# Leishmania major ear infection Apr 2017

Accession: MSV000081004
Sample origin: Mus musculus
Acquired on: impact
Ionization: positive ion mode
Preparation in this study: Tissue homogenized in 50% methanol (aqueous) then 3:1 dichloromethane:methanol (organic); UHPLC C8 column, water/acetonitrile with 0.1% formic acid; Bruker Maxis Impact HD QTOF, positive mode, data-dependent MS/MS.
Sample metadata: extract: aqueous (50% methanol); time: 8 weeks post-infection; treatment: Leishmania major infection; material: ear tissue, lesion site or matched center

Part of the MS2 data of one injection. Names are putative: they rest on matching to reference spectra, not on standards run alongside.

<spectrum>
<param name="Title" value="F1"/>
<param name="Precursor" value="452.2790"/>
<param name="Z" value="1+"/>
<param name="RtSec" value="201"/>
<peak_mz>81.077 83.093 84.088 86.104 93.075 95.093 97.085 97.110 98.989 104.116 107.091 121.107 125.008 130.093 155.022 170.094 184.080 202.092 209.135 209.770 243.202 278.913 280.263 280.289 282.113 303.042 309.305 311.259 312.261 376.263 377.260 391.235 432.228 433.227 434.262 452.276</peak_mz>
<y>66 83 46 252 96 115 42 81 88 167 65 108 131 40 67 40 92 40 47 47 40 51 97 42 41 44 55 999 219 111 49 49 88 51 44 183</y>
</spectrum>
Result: Fragments are those of a lysophosphatidylethanolamine. Mass fits LPE 16:1, C21H42NO7P, as [M+H]+.
Peaks:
- m/z 209.135 C16H17+
- m/z 280.263 C18H34NO+ (C3H9O6P lost)
- m/z 282.113 C10H21NO6P+ (C11H22O lost)
- m/z 311.259 C19H35O3+ (C2H8NO4P lost)
- m/z 376.263 C19H39NO4P+ (C2H4O3 lost)
- m/z 452.276 precursor

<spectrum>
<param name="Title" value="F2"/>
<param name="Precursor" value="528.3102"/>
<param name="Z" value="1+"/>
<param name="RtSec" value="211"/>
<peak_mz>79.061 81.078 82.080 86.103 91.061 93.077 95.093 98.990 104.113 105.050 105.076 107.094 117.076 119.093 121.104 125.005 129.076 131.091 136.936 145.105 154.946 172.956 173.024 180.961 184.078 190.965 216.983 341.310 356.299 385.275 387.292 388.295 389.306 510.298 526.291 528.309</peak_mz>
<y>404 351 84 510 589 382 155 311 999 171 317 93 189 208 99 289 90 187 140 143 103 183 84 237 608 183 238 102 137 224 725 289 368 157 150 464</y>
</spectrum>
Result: Level 4: C27H47NO7P+.
Peaks:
- m/z 184.078 C12H10NO+
- m/z 356.299 C24H38NO+ (C3H9O6P lost)
- m/z 387.292 C25H39O3+ (C2H8NO4P lost)
- m/z 389.306 C25H41O3+ (C2H6NO4P lost)
- m/z 510.298 C27H45NO6P+ (H2O lost)
- m/z 528.309 precursor

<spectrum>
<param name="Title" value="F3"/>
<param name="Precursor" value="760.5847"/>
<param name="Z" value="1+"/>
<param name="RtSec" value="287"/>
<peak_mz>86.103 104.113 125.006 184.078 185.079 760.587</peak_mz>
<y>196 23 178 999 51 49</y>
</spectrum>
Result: Lipid PC 34:1 (C42H82NO8P, [M+H]+), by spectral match. Belongs to phosphatidylcholine.
Peaks:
- m/z 184.078 C12H10NO+
- m/z 760.587 precursor
